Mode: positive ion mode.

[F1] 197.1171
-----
[93.0702,11] <C7H9+>
[105.0701,4] <C8H9+ (loss of C3H8O3)>
[107.0857,41] <C8H11+ (loss of C3H6O3)>
[119.0857,4] <C9H11+ (loss of C2H6O3)>
[121.0648,5] <C8H9O+ (loss of C3H8O2)>
[133.1011,38] <C10H13+ (loss of CH2O2 + H2O)>
[135.1167,52] <C10H15+ (loss of CH2O3)>
[136.1200,3]
[137.0960,4] <C9H13O+ (loss of C2H4O2)>
[151.1116,5] <C10H15O+ (loss of CH2O2)>
[161.0959,31] <C11H13O+ (loss of 2 H2O)>
[179.1065,100] <C11H15O2+ (loss of H2O)>
[180.1098,7]
[197.1171,44] <C11H17O3+ (precursor)>
-----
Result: Putatively Loliolide (C11H16O3, [M+H]+): CC1(C)CC(O)CC2(C)OC(=O)C=C12. RT 135 s.

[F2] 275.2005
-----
[55.0549,20] <C4H7+>
[64.0832,30]
[67.0548,30] <C5H7+>
[69.0704,25] <C5H9+>
[79.0546,21] <C6H7+>
[81.0703,40] <C6H9+>
[83.0860,17] <C6H11+>
[91.0546,44] <C7H7+>
[93.0702,35] <C7H9+>
[95.0858,27] <C7H11+>
[105.0701,90] <C8H9+>
[107.0857,41] <C8H11+>
[109.1012,12] <C8H13+>
[119.0855,81] <C9H11+>
[121.1010,16] <C9H13+>
[131.0854,25] <C10H11+>
[133.1011,100] <C10H13+>
[135.1170,12] <C10H15+>
[145.1011,31] <C11H13+>
[147.1167,84] <C11H15+>
[149.0962,13] <C10H13O+>
[157.1011,18] <C12H13+>
[159.1166,33] <C12H15+>
[161.1323,19] <C12H17+>
[171.1164,13] <C13H15+>
[173.1320,24] <C13H17+>
[257.1899,12] <C18H25O+ (loss of H2O)>
[275.2001,91] <C18H27O2+ (precursor)>
-----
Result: C18H28O3, seen as [M+H-H2O]+: FA 18:4;O. Only the carbons, unsaturation and extra oxygens of the chain are known. RT 283 s.

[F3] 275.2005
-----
[55.0548,22] <C4H7+>
[67.0548,28] <C5H7+>
[69.0705,27] <C5H9+>
[79.0546,27] <C6H7+>
[81.0339,15]
[81.0702,47] <C6H9+>
[83.0860,23] <C6H11+>
[91.0545,44] <C7H7+>
[93.0702,33] <C7H9+>
[95.0858,46] <C7H11+>
[105.0338,18]
[105.0701,78] <C8H9+>
[107.0857,33] <C8H11+>
[109.1014,26] <C8H13+>
[119.0856,79] <C9H11+>
[121.1013,29] <C9H13+>
[131.0491,57]
[131.0855,32] <C10H11+>
[133.1011,100] <C10H13+>
[135.1169,19] <C10H15+>
[145.1009,29] <C11H13+>
[147.1166,68] <C11H15+>
[159.1165,26] <C12H15+>
[161.1325,26] <C12H17+>
[171.1167,13] <C13H15+>
[173.1326,15] <C13H17+>
[257.1895,14] <C18H25O+ (loss of H2O)>
[275.2003,96] <C18H27O2+ (precursor)>
-----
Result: FA 18:4;O, C18H28O3, [M+H-H2O]+ (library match). RT 236 s.

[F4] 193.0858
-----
[103.0545,4] <C8H7+ (loss of C3H6O3)>
[105.0700,61] <C8H9+ (loss of C3H4O3)>
[106.0734,3]
[115.0542,8] <C9H7+ (loss of C2H6O3)>
[121.0649,4]
[133.0647,87] <C9H9O+ (loss of C2H4O2)>
[133.1010,3]
[134.0679,5]
[143.0602,6]
[147.0437,7] <C9H7O2+ (loss of C2H6O)>
[149.0596,7] <C9H9O2+ (loss of C2H4O)>
[161.0594,100] <C10H9O2+ (loss of CH4O)>
[162.0626,7]
[175.0385,3]
[193.0858,20] <C11H13O3+ (precursor)>
-----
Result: Putatively Sinapyl alcohol (C11H14O4, [M+H-H2O]+): COc1cc(C=CCO)cc(OC)c1O. RT 160 s.

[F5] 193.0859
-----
[105.0702,65] <C8H9+ (loss of C3H4O3)>
[106.0735,3]
[115.0544,8] <C9H7+ (loss of C2H6O3)>
[133.0648,91] <C9H9O+ (loss of C2H4O2)>
[134.0681,5]
[143.0603,8]
[161.0596,100] <C10H9O2+ (loss of CH4O)>
[162.0629,6]
[193.0859,11] <C11H13O3+ (precursor)>
-----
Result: [M+H-H2O]+ of Sinapyl alcohol (C11H14O4); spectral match. COc1cc(C=CCO)cc(OC)c1O A positional isomer or stereoisomer could give the same spectrum. RT 79 s.

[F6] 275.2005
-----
[55.0549,17] <C4H7+>
[67.0547,30] <C5H7+>
[69.0342,18]
[69.0704,26] <C5H9+>
[79.0547,24] <C6H7+>
[81.0340,19]
[81.0703,47] <C6H9+>
[83.0859,16] <C6H11+>
[91.0545,46] <C7H7+>
[93.0701,37] <C7H9+>
[95.0858,38] <C7H11+>
[105.0336,17]
[105.0700,87] <C8H9+>
[107.0858,44] <C8H11+>
[109.1013,19] <C8H13+>
[117.0699,15] <C9H9+>
[119.0856,93] <C9H11+>
[121.1012,25] <C9H13+>
[131.0491,92]
[131.0853,35] <C10H11+>
[133.1010,93] <C10H13+>
[145.1010,32] <C11H13+>
[147.1167,76] <C11H15+>
[149.0961,30] <C10H13O+>
[159.1170,28] <C12H15+>
[161.1325,18] <C12H17+>
[173.1329,19] <C13H17+>
[275.2003,100] <C18H27O2+ (precursor)>
-----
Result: C18H28O3, seen as [M+H-H2O]+: FA 18:4;O. Only the carbons, unsaturation and extra oxygens of the chain are known. RT 224 s.

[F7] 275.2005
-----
[55.0548,22] <C4H7+>
[64.0844,18]
[67.0547,30] <C5H7+>
[69.0703,24] <C5H9+>
[79.0546,23] <C6H7+>
[81.0703,46] <C6H9+>
[83.0857,18] <C6H11+>
[91.0544,44] <C7H7+>
[93.0701,36] <C7H9+>
[95.0857,35] <C7H11+>
[105.0700,87] <C8H9+>
[107.0857,45] <C8H11+>
[109.1013,23] <C8H13+>
[119.0854,80] <C9H11+>
[121.1011,26] <C9H13+>
[131.0489,55]
[131.0853,27] <C10H11+>
[133.1010,100] <C10H13+>
[135.1163,15] <C10H15+>
[145.1008,33] <C11H13+>
[147.1165,73] <C11H15+>
[149.0957,20] <C10H13O+>
[159.1163,24] <C12H15+>
[161.1321,23] <C12H17+>
[163.1115,13] <C11H15O+>
[173.1323,17] <C13H17+>
[257.1898,13] <C18H25O+ (loss of H2O)>
[275.1999,99] <C18H27O2+ (precursor)>
-----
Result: [M+H-H2O]+ of FA 18:4;O, C18H28O3; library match, given at the level the spectrum supports. RT 231 s.

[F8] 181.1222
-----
[59.0497,1] <C3H7O+>
[69.0703,1] <C5H9+>
[79.0547,2] <C6H7+>
[81.0703,3] <C6H9+>
[93.0703,5] <C7H9+ (loss of C4H8O2)>
[95.0858,9] <C7H11+ (loss of C4H6O2)>
[107.0858,14] <C8H11+ (loss of C3H6O2)>
[109.1016,1] <C8H13+ (loss of C3H4O2)>
[116.9719,2]
[119.0857,2] <C9H11+ (loss of C2H6O2)>
[121.0649,1] <C8H9O+ (loss of C3H8O)>
[121.1012,10] <C9H13+ (loss of C2H4O2)>
[123.0806,2] <C8H11O+ (loss of C3H6O)>
[125.0598,3] <C7H9O2+ (loss of C4H8)>
[135.1167,33] <C10H15+ (loss of CH2O2)>
[136.1200,2]
[137.1324,1] <C10H17+ (loss of CO2)>
[139.0751,6] <C8H11O2+ (loss of C3H6)>
[145.1010,6] <C11H13+ (loss of 2 H2O)>
[153.1274,2] <C10H17O+ (loss of CO)>
[163.1115,27] <C11H15O+ (loss of H2O)>
[164.1150,2]
[181.1221,100] <C11H17O2+ (precursor)>
-----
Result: C11H16O2, seen as [M+H]+. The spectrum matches Dihydroactinidiolide, C12(C)CCCC(C)(C)C1=CC(=O)O2 (MSI level 2). RT 225 s.

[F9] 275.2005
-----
[55.0548,29] <C4H7+>
[63.9597,46]
[63.9635,24]
[67.0546,19] <C5H7+>
[69.0703,27] <C5H9+>
[79.0546,18] <C6H7+>
[81.0701,37] <C6H9+>
[83.0858,23] <C6H11+>
[91.0547,49] <C7H7+>
[93.0701,29] <C7H9+>
[95.0858,39] <C7H11+>
[105.0701,89] <C8H9+>
[107.0856,38] <C8H11+>
[109.1012,10] <C8H13+>
[119.0856,82] <C9H11+>
[121.1010,27] <C9H13+>
[131.0487,23]
[131.0853,10] <C10H11+>
[133.1011,100] <C10H13+>
[135.0801,18] <C9H11O+>
[145.1010,33] <C11H13+>
[147.1166,87] <C11H15+>
[149.0965,15] <C10H13O+>
[159.1163,27] <C12H15+>
[161.1319,11] <C12H17+>
[173.1324,11] <C13H17+>
[257.1917,9]
[275.1999,79] <C18H27O2+ (precursor)>
-----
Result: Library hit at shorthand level: FA 18:4;O | C18H28O3 | [M+H-H2O]+. Only the carbons, unsaturation and extra oxygens of the chain are known. RT 294 s.

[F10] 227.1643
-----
[55.0550,4]
[69.0342,15]
[69.0706,4]
[81.0704,3] <C6H9+>
[83.0497,11] <C5H7O+>
[83.0862,4]
[91.0548,13] <C7H7+>
[93.0706,5] <C7H9+>
[95.0859,8]
[97.1015,8] <C7H13+>
[99.0808,5]
[107.0859,16] <C8H11+>
[109.1016,7] <C8H13+>
[111.0809,5] <C7H11O+>
[121.1015,9] <C9H13+>
[125.0963,100] <C8H13O+>
[126.1000,5]
[133.1008,4] <C10H13+ (loss of C3H10O3)>
[135.0806,7]
[149.0962,33] <C10H13O+ (loss of C3H10O2)>
[149.1328,6] <C11H17+ (loss of C2H6O3)>
[151.1118,15] <C10H15O+ (loss of C3H8O2)>
[153.0911,22] <C9H13O2+ (loss of C4H10O)>
[154.0980,3]
[163.1482,6] <C12H19+ (loss of CH2O2 + H2O)>
[173.1326,6] <C13H17+ (loss of 3 H2O)>
[191.1433,10] <C13H19O+ (loss of 2 H2O)>
[209.1537,9] <C13H21O2+ (loss of H2O)>
-----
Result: C13H22O3, [M+H]+: 9-Epiblumenol B or an isomer (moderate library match). CC1=CC(=O)CC(C)(C)C1(O)CCC(C)O. RT 100 s.

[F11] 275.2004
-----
[55.0549,23] <C4H7+>
[67.0549,38] <C5H7+>
[69.0341,21]
[69.0703,25] <C5H9+>
[79.0547,24] <C6H7+>
[81.0703,42] <C6H9+>
[83.0859,21] <C6H11+>
[91.0542,39] <C7H7+>
[93.0702,40] <C7H9+>
[95.0857,40] <C7H11+>
[105.0700,84] <C8H9+>
[107.0857,42] <C8H11+>
[109.1015,27] <C8H13+>
[117.0702,13] <C9H9+>
[119.0854,83] <C9H11+>
[121.0651,14] <C8H9O+>
[121.1011,31] <C9H13+>
[131.0490,56]
[131.0854,27] <C10H11+>
[133.1010,100] <C10H13+>
[135.1168,21] <C10H15+>
[137.0959,19] <C9H13O+>
[145.1009,43] <C11H13+>
[147.1167,61] <C11H15+>
[159.1164,32] <C12H15+>
[161.1325,21] <C12H17+>
[173.1322,31] <C13H17+>
[275.2002,77] <C18H27O2+ (precursor)>
-----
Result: C18H28O3, seen as [M+H-H2O]+: FA 18:4;O. RT 240 s.

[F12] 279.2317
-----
[55.0549,9] <C4H7+>
[57.0705,13] <C4H9+>
[67.0548,69] <C5H7+>
[69.0705,20] <C5H9+>
[71.0861,32] <C5H11+>
[79.0547,6] <C6H7+>
[81.0704,100] <C6H9+>
[83.0860,17] <C6H11+>
[85.1017,37] <C6H13+>
[91.0546,14] <C7H7+>
[93.0704,21] <C7H9+>
[95.0860,85] <C7H11+>
[99.0808,23] <C6H11O+>
[107.0857,17] <C8H11+>
[109.1014,47] <C8H13+>
[113.0963,30] <C7H13O+>
[121.1013,20] <C9H13+>
[123.1167,23] <C9H15+>
[133.1008,19] <C10H13+>
[135.1172,13] <C10H15+>
[137.1325,12] <C10H17+>
[147.1166,13] <C11H15+>
[149.0233,57]
[149.1324,11] <C11H17+>
[165.1270,8] <C11H17O+>
[173.1322,11]
[219.0565,9]
[279.2317,9] <C18H31O2+ (precursor)>
-----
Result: Lipid FA 18:2;O (C18H32O3, [M+H-H2O]+), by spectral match. Only the carbons, unsaturation and extra oxygens of the chain are known. RT 291 s.

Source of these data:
Source: Euphorbiaceae
Instrument: Q-Exactive Plus
Preparation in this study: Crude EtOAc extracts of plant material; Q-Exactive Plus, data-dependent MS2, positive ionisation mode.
Extract: ethyl acetate
Setting: New Caledonia
Method: Q-Exactive Plus, ddMS2, positive mode
Material: plant crude extract
Title: New Caledonian Euphorbiaceae part1
Accession: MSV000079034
